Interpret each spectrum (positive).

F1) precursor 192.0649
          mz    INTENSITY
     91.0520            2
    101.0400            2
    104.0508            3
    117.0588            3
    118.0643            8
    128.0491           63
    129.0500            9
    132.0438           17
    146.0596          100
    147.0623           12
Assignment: (2-oxo-2,3-dihydro-1H-indol-3-yl)acetic acid, C10H9NO3, [M+H]+, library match (level 2). SMILES O=C(O)CC1C(O)=Nc2ccccc21 The isomer 2-oxo-1,2,3,4-tetrahydroquinoline-4-carboxylic acid (O=C1CC(C(=O)O)c2ccccc2N1) fits about as well. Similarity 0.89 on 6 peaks. Retention 178 s.
Peaks: m/z 118.0643 C8H8N+ (loss of C2H2O3); m/z 128.0491 C9H6N+ (loss of CH2O2 + H2O); m/z 132.0438 C8H6NO+ (loss of C2H4O2); m/z 146.0596 C9H8NO+ (loss of CH2O2)

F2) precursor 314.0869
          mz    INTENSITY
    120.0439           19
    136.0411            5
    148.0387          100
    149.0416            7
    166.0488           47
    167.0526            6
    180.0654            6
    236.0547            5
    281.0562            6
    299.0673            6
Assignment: C13H16NO8+; most likely C13H15NO8 as [M+H]+. No structure assigned. Retention 182 s.
Peaks: m/z 120.0439 C7H6NO+; m/z 148.0387 C8H6NO2+; m/z 166.0488 C8H8NO3+; m/z 180.0654 C9H10NO3+; m/z 236.0547 C11H10NO5+ (loss of C2H6O3)

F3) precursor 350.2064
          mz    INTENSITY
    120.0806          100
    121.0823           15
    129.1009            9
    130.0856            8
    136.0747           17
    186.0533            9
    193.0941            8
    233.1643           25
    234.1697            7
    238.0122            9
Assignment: C18H28N3O4+; most likely C18H27N3O4 as [M+H]+. No structure assigned. Retention 186 s.
Ranked candidates for C18H27N3O4 [M+H]+: Phe-Ile-Ala, CCC(C)C(NC(=O)C(N)Cc1ccccc1)C(=O)NC(C)C(=O)O, p=23%; Phe-Ala-Ile, CCC(C)C(NC(=O)C(C)NC(=O)C(N)Cc1ccccc1)C(=O)O, p=22%; Phe-Leu-Ala, CC(C)CC(NC(=O)C(N)Cc1ccccc1)C(=O)NC(C)C(=O)O, p=4%; none of these, p=51%
Peaks: m/z 120.0806 C8H10N+; m/z 129.1009 C6H13N2O+; m/z 130.0856 C6H12NO2+; m/z 136.0747 C8H10NO+; m/z 186.0533 C11H8NO2+; m/z 233.1643 C14H21N2O+

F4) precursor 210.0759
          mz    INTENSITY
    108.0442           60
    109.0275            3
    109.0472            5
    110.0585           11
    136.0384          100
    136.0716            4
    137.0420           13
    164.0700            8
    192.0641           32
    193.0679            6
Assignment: The ion is C10H12NO4+. Retention 187 s.
Peaks: m/z 108.0442 C6H6NO+; m/z 110.0585 C6H8NO+; m/z 136.0384 C7H6NO2+ (loss of C3H6O2); m/z 164.0700 C9H10NO2+ (loss of CH2O2); m/z 192.0641 C10H10NO3+ (loss of H2O)

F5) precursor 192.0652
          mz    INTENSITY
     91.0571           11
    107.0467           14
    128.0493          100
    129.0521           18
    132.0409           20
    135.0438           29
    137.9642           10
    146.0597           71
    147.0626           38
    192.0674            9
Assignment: C10H10NO3+; most likely C10H9NO3 as [M+H]+. No structure assigned. Retention 187 s.
Ranked candidates for C10H9NO3 [M+H]+: (2-oxo-2,3-dihydro-1H-indol-3-yl)acetic acid, O=C(O)CC1C(O)=Nc2ccccc21, p=28%; none of these, p=72%
Peaks: m/z 128.0493 C9H6N+ (loss of CH2O2 + H2O); m/z 135.0438 C8H7O2+ (loss of C2H3NO); m/z 146.0597 C9H8NO+ (loss of CH2O2)

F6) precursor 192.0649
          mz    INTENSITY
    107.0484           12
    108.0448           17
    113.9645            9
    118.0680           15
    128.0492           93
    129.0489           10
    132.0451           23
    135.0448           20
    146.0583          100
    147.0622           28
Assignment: C10H10NO3+; most likely C10H9NO3 as [M+H]+. No structure assigned. Retention 188 s.
Ranked candidates for C10H9NO3 [M+H]+: (2-oxo-2,3-dihydro-1H-indol-3-yl)acetic acid, O=C(O)CC1C(O)=Nc2ccccc21, p=11%; 3-hydroxyimino-1,2-dihydroindene-1-carboxylic acid, O=C(O)C1CC(=NO)c2ccccc21, p=3%; none of these, p=86%
Peaks: m/z 107.0484 C7H7O+ (loss of C3H3NO2); m/z 108.0448 C6H6NO+ (loss of C4H4O2); m/z 128.0492 C9H6N+ (loss of CH2O2 + H2O); m/z 146.0583 C9H8NO+ (loss of CH2O2)

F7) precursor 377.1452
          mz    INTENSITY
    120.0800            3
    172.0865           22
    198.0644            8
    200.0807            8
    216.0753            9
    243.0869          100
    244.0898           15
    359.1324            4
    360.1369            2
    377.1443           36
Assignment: Formula C17H20N4O6, ion [M+H]+. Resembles Riboflavin (Cc1cc2nc3c(=O)[nH]c(=O)nc-3n(CC(O)C(O)C(O)CO)c2cc1C) but not peak for peak; possibly an isomer. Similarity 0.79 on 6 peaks. Retention 193 s.
Peaks: m/z 172.0865 C10H10N3+; m/z 198.0644 C11H8N3O+; m/z 200.0807 C11H10N3O+; m/z 359.1324 C17H19N4O5+ (loss of H2O); m/z 377.1443 C17H21N4O6+ (precursor)

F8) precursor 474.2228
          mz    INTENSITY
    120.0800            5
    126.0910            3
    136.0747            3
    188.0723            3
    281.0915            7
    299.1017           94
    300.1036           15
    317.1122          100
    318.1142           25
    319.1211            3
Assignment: The ion is C24H32N3O7+. Retention 251 s.
Peaks: m/z 120.0800 C8H10N+; m/z 281.0915 C16H13N2O3+; m/z 299.1017 C16H15N2O4+; m/z 317.1122 C16H17N2O5+

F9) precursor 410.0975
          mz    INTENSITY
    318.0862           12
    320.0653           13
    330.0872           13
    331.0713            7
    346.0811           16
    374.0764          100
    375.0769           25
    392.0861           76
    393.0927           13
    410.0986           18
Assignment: C20H16N3O7+; most likely C20H15N3O7 as [M+H]+. No structure assigned. Retention 257 s.
Peaks: m/z 318.0862 C18H12N3O3+ (loss of C2H4O4); m/z 320.0653 C17H10N3O4+ (loss of C3H6O3); m/z 330.0872 C19H12N3O3+ (loss of CH4O4); m/z 331.0713 C19H11N2O4+ (loss of CH5NO3); m/z 346.0811 C19H12N3O4+ (loss of CH2O2 + H2O); m/z 374.0764 C20H12N3O5+ (loss of 2 H2O); m/z 392.0861 C20H14N3O6+ (loss of H2O); m/z 393.0927 C20H15N3O6+•; m/z 410.0986 C20H16N3O7+ (precursor)

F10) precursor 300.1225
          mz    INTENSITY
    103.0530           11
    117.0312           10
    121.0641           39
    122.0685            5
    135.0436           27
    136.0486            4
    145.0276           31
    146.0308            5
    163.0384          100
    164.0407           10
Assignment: C17H17NO4, [M+H]+: n-trans-caffeoyltyramine or an isomer (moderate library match). O=C(C=Cc1ccc(O)c(O)c1)NCCc1ccc(O)cc1. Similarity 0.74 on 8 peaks. Retention 265 s.
Peaks: m/z 103.0530 C8H7+; m/z 121.0641 C8H9O+; m/z 135.0436 C8H7O2+; m/z 145.0276 C9H5O2+; m/z 163.0384 C9H7O3+

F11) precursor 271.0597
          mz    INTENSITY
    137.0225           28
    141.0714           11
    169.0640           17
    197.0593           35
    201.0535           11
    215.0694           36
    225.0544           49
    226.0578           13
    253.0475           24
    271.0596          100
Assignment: The ion is C15H11O5+. Retention 267 s.
Peaks: m/z 137.0225 C7H5O3+; m/z 169.0640 C12H9O+; m/z 197.0593 C13H9O2+ (loss of C2H2O3); m/z 201.0535 C12H9O3+ (loss of C3H2O2); m/z 215.0694 C13H11O3+ (loss of C2O2); m/z 225.0544 C14H9O3+ (loss of CH2O2); m/z 253.0475 C15H9O4+ (loss of H2O); m/z 271.0596 C15H11O5+ (precursor)

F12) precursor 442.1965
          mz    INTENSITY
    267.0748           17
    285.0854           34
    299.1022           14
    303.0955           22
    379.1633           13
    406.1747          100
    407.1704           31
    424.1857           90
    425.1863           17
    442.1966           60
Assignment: C23H28N3O6+; most likely C23H27N3O6 as [M+H]+. No structure assigned. Retention 277 s.
Peaks: m/z 267.0748 C15H11N2O3+; m/z 285.0854 C15H13N2O4+; m/z 299.1022 C16H15N2O4+; m/z 303.0955 C15H15N2O5+; m/z 379.1633 C22H23N2O4+ (loss of CH5NO2); m/z 406.1747 C23H24N3O4+ (loss of 2 H2O); m/z 424.1857 C23H26N3O5+ (loss of H2O); m/z 442.1966 C23H28N3O6+ (precursor)

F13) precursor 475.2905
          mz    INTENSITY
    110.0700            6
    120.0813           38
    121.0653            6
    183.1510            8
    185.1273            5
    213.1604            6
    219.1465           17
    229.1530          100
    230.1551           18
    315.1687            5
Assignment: C25H39N4O5+; most likely C25H38N4O5 as [M+H]+. No structure assigned. Retention 277 s.
Peaks: m/z 110.0700 C5H8N3+; m/z 120.0813 C8H10N+; m/z 121.0653 C8H9O+; m/z 185.1273 C9H17N2O2+; m/z 229.1530 C11H21N2O3+; m/z 315.1687 C18H23N2O3+

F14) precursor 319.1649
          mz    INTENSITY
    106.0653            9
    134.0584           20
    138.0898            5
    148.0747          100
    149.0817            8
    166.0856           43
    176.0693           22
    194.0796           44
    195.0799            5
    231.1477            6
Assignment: C17H23N2O4+; most likely C17H22N2O4 as [M+H]+. No structure assigned. Retention 288 s.
Peaks: m/z 106.0653 C7H8N+; m/z 134.0584 C8H8NO+; m/z 138.0898 C8H12NO+; m/z 148.0747 C9H10NO+; m/z 166.0856 C9H12NO2+; m/z 176.0693 C10H10NO2+; m/z 194.0796 C10H12NO3+; m/z 195.0799 C14H11O+; m/z 231.1477 C14H19N2O+ (loss of C3H4O3)

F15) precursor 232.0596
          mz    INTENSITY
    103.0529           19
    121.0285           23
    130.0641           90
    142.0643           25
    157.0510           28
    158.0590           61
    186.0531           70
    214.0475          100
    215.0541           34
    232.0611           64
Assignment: The ion is C12H10NO4+. Retention 295 s.
Ranked candidates for C12H9NO4 [M+H]+: 3-(carboxymethyl)-2-quinolinecarboxylic acid, O=C(O)Cc1cc2ccccc2nc1C(=O)O, p=15%; none of these, p=85%
Peaks: m/z 103.0529 C8H7+; m/z 121.0285 C7H5O2+; m/z 130.0641 C9H8N+; m/z 142.0643 C10H8N+ (loss of C2H2O4); m/z 157.0510 C10H7NO+•; m/z 158.0590 C10H8NO+ (loss of C2H2O3); m/z 186.0531 C11H8NO2+ (loss of CH2O2); m/z 214.0475 C12H8NO3+ (loss of H2O); m/z 232.0611 C12H10NO4+ (precursor)

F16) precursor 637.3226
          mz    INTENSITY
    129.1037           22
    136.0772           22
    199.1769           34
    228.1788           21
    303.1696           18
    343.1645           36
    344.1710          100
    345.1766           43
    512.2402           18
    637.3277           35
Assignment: Unknown. Retention 298 s.

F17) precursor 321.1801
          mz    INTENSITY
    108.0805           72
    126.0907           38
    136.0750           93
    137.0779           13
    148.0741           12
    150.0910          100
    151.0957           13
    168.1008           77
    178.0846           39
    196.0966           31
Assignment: C17H25N2O4+; most likely C17H24N2O4 as [M+H]+. No structure assigned. Retention 302 s.
Peaks: m/z 108.0805 C7H10N+; m/z 126.0907 C7H12NO+; m/z 136.0750 C8H10NO+; m/z 148.0741 C9H10NO+; m/z 150.0910 C9H12NO+; m/z 168.1008 C9H14NO2+; m/z 178.0846 C10H12NO2+; m/z 196.0966 C10H14NO3+

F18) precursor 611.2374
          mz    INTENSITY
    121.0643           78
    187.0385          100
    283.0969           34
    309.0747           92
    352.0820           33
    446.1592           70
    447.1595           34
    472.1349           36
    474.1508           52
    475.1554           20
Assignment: C35H35N2O8+; most likely C35H34N2O8 as [M+H]+. No structure assigned. Retention 315 s.
Peaks: m/z 121.0643 C8H9O+; m/z 187.0385 C11H7O3+; m/z 283.0969 C17H15O4+; m/z 309.0747 C18H13O5+; m/z 352.0820 C19H14NO6+; m/z 446.1592 C26H24NO6+; m/z 472.1349 C27H22NO7+; m/z 474.1508 C27H24NO7+

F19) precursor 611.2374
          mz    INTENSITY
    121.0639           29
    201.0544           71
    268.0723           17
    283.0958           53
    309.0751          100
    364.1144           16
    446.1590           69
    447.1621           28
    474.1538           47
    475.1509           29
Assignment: C35H35N2O8+; most likely C35H34N2O8 as [M+H]+. No structure assigned. Retention 318 s.
Peaks: m/z 121.0639 C8H9O+; m/z 201.0544 C12H9O3+; m/z 268.0723 C16H12O4+•; m/z 283.0958 C17H15O4+; m/z 309.0751 C18H13O5+; m/z 446.1590 C26H24NO6+; m/z 474.1538 C27H24NO7+

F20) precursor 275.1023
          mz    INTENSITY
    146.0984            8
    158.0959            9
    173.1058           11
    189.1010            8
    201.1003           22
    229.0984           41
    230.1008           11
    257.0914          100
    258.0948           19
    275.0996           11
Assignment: C14H15N2O4+; most likely C14H14N2O4 as [M+H]+. No structure assigned. Retention 320 s.
Peaks: m/z 158.0959 C11H12N+; m/z 173.1058 C11H13N2+; m/z 189.1010 C11H13N2O+ (loss of C3H2O3); m/z 201.1003 C12H13N2O+ (loss of C2H2O3); m/z 257.0914 C14H13N2O3+ (loss of H2O); m/z 275.0996 C14H15N2O4+ (precursor)

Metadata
The study covers: Homo sapiens, Rattus norvegicus
MS platform: maXis
Preparation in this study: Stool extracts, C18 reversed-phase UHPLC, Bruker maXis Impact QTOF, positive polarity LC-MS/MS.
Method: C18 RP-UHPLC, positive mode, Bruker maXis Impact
Material: stool
Dataset: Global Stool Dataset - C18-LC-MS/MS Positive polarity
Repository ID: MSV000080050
